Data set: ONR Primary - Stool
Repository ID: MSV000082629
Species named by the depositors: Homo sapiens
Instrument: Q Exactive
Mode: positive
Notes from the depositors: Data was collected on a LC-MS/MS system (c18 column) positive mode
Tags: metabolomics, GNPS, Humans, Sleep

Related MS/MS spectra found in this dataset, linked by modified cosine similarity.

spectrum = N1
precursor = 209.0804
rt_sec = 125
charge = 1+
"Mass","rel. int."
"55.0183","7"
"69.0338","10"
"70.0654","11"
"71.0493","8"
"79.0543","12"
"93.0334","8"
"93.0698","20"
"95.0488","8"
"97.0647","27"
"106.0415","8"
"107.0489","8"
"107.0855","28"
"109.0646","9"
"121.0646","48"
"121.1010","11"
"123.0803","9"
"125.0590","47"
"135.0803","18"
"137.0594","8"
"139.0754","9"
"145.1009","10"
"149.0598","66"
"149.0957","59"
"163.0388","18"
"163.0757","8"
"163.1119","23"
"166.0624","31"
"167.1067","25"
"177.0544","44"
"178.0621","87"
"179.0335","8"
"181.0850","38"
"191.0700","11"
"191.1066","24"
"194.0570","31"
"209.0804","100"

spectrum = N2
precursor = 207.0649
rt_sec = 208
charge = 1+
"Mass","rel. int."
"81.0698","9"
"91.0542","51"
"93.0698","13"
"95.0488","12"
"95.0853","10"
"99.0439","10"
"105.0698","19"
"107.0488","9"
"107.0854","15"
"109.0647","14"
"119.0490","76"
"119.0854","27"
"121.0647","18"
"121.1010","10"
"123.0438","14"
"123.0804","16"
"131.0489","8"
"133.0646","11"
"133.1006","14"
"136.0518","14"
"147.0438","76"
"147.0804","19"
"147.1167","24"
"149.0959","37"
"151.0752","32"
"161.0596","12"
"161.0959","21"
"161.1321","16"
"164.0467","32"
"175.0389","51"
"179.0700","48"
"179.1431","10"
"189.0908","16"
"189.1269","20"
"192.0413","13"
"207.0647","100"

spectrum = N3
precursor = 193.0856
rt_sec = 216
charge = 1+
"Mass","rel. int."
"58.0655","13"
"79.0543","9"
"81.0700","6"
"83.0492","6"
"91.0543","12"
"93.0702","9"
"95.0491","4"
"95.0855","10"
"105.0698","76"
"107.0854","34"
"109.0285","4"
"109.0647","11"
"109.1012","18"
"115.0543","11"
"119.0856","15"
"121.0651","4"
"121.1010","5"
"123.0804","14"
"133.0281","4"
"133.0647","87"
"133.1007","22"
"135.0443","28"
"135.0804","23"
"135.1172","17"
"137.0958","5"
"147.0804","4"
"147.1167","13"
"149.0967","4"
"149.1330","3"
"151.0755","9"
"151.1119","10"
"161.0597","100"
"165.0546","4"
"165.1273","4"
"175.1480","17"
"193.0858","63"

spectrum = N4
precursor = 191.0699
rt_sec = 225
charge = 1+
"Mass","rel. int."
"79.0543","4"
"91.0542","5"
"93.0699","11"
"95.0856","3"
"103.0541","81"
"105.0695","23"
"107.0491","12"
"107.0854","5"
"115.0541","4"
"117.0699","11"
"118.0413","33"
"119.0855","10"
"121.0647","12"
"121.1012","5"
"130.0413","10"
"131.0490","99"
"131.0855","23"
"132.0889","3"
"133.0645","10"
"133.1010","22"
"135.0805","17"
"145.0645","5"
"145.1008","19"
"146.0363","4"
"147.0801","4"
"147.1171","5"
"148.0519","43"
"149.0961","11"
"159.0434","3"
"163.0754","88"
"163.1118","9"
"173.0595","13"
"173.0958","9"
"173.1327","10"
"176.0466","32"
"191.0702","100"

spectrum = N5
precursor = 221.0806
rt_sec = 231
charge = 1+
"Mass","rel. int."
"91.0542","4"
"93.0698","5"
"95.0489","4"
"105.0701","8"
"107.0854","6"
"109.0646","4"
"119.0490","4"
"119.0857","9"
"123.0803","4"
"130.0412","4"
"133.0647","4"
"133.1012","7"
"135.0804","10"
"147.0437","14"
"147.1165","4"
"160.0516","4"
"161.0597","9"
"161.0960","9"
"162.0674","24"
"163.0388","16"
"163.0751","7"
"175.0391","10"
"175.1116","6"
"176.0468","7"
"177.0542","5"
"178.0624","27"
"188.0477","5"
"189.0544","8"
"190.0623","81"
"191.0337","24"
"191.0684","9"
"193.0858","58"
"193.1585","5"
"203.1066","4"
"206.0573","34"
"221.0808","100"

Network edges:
N5 - N1: 12.0002 (+C)
N1 - N2: 2.0156 (+H2)
N2 - N4: 15.9950 (+O)
N2 - N3: 13.9792 (+O -H2)

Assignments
N5: 3,4,5-Trimethoxycinnamic acid, C12H14O5, [M+H-H2O]+, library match (level 2). SMILES COc1cc(C=CC(=O)O)cc(OC)c1OC. Compound class: Phenylpropanoids and polyketides / Cinnamic acids and derivatives.
N1: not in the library; C11H13O4+, related to N5 by -C.
N2: Composition C11H11O4+; not identified further. Estimated probability 1.00.
N4: Composition C11H11O3+; not identified further. Estimated probability 1.00.
N3: Peaks explained: 161.0597 C10H9O2+, 133.0647 C9H9O+. Composition C11H13O3+; not identified further. Estimated probability 1.00.
